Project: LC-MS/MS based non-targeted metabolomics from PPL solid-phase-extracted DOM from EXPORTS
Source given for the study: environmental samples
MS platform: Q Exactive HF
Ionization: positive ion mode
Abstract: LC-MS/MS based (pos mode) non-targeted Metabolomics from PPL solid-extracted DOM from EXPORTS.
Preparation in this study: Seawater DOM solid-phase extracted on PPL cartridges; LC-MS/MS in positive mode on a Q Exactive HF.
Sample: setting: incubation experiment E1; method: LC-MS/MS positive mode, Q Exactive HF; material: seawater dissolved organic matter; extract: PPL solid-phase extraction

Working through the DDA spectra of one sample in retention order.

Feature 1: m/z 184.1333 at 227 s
57.0706 31 C4H9+
74.0970 12 C4H12N+
82.0657 2
83.0497 3
85.0654 4 C5H9O+ (C5H9NO lost)
100.0761 6 C5H10NO+ (C5H8O lost)
110.0605 2
111.0445 3
138.1278 6 C9H16N+ (CH2O2 lost)
142.1227 2
156.1384 100 C9H18NO+ (CO lost)
166.1227 3
184.1334 15 precursor
Composition C10H18NO2+; not identified further.

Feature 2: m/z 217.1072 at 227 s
55.0549 13 C4H7+
83.0497 27 C5H7O+
83.0862 3
85.0654 4 C5H9O+
87.0446 5 C4H7O2+
89.0238 4 C3H5O3+
89.0603 11 C4H9O2+
101.0601 18 C5H9O2+
111.0444 67 C6H7O2+
113.0601 3
127.0756 7 C7H11O2+ (C3H6O3 lost)
129.0547 12 C6H9O3+ (C4H8O2 lost)
155.0703 100 C8H11O3+ (C2H6O2 lost)
171.1169 3
173.0810 58 C8H13O4+ (C2H4O lost)
198.9503 4
199.0956 6
217.1067 38 precursor
Composition C10H17O5+; not identified further.

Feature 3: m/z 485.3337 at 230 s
69.0705 5 C5H9+
74.0971 19 C4H12N+
96.0813 10 C6H10N+
100.1125 16 C6H14N+
109.0653 4 C7H9O+
111.0443 6 C6H7O2+
114.0917 100 C6H12NO+
128.0708 14 C6H10NO2+
182.1542 24 C11H20NO+
206.1175 5 C12H16NO2+
209.1642 5
210.1490 67 C12H20NO2+
224.1283 8 C12H18NO3+
227.1761 5 C12H23N2O2+
228.1599 13 C12H22NO3+
241.1555 15 C12H21N2O3+
245.1862 5 C12H25N2O3+
337.2116 16
340.2607 5 C18H34N3O3+
355.2216 8
467.3259 11
485.3318 9 precursor
C24H45N4O6+; most likely C24H44N4O6 as [M+H]+. No structure assigned.

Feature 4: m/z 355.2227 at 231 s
55.0550 5 C4H7+
70.0658 2
83.0498 2
83.0862 8 C6H11+
100.0761 9 C5H10NO+
100.1125 24 C6H14N+
111.0444 16 C6H7O2+
112.0760 5 C6H10NO+
114.0917 16 C6H12NO+
126.0916 3
128.0708 23 C6H10NO2+
140.0708 11 C7H10NO2+
182.1541 56 C11H20NO+
192.1384 2
210.1489 100 C12H20NO2+
227.1756 4 C12H23N2O2+
228.1595 10 C12H22NO3+
309.2175 4
337.2124 8 C18H29N2O4+ (H2O lost)
Composition C18H31N2O5+; not identified further.

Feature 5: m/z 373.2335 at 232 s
69.0705 2
83.0862 2
96.0813 4
100.0762 3
100.1125 12 C6H14N+
111.0445 6 C6H7O2+
114.0917 100 C6H12NO+
128.0709 7 C6H10NO2+
132.1019 2
140.0707 3
182.1541 20 C11H20NO+
210.1489 46 C12H20NO2+
214.1440 4 C11H20NO3+
224.1283 3
227.1757 2
228.1596 10 C12H22NO3+
242.1389 6 C12H20NO4+
245.1857 2
337.2120 7
355.2226 3
373.2341 3 precursor
Composition C18H33N2O6+; not identified further. Class: Carboxylic acids and derivatives.

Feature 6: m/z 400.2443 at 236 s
72.0450 10 C3H6NO+
74.0971 24 C4H12N+
83.0862 9 C6H11+
100.0761 5 C5H10NO+
100.1125 45 C6H14N+
111.0443 11 C6H7O2+
114.0916 96 C6H12NO+
128.0707 14 C6H10NO2+
128.1072 6 C7H14NO+
140.0705 7 C7H10NO2+
142.1227 55 C8H16NO+
156.1019 9 C8H14NO2+
159.1493 10 C8H19N2O+
182.1540 38 C11H20NO+
209.1648 5 C12H21N2O+
210.1488 100 C12H20NO2+
227.1748 4
228.1595 16 C12H22NO3+
242.1384 6
255.1701 5 C13H23N2O3+
269.1859 23 C14H25N2O3+
337.2119 10
Composition C19H34N3O6+; not identified further.

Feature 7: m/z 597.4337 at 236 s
74.0968 11 C4H12N+
100.0759 5 C5H10NO+
100.1125 25 C6H14N+
111.0444 7 C6H7O2+
128.0705 14 C6H10NO2+
140.0698 5
182.1539 25 C11H20NO+
209.1651 27 C12H21N2O+
210.1489 100 C12H20NO2+
218.9896 13
227.1755 21 C12H23N2O2+
228.1591 13
244.2014 11
336.2275 18
337.2118 20 C16H27N5O3+•
354.2393 15 C18H32N3O4+
436.3148 6 C19H42N5O6+
453.3416 7 C19H45N6O6+
470.3704 16 C24H48N5O4+
562.3870 5
580.4050 21
597.4288 7 precursor
C30H57N6O6+; most likely C30H56N6O6 as [M+H]+. No structure assigned. Class: Fatty Acyls.
Possible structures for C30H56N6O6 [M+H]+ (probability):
- NC(=O)CCCCC(=O)NCCCCCCNC(=O)CCCCC(=O)NCCCCCCNC(=O)CCCCC(N)=O (in silico) (0.14)
- other (0.86)

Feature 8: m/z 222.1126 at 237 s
72.0813 5 C4H10N+
107.0495 7 C7H7O+
135.0442 100 C8H7O2+ (C4H9NO lost)
162.0909 2
176.0706 3
176.1073 2
204.0665 2
204.1016 10 C12H14NO2+ (H2O lost)
219.1414 3
222.1124 41 precursor
C12H16NO3+; most likely C12H15NO3 as [M+H]+. No structure assigned.
Possible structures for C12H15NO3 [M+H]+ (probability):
- 4-[(2-methylpropanoylamino)methyl]benzoic acid, CC(C)C(=O)NCc1ccc(C(=O)O)cc1 (0.17)
- 4-[(butanoylamino)methyl]benzoic acid, CCCC(=O)NCc1ccc(C(=O)O)cc1 (0.04)
- other (0.79)
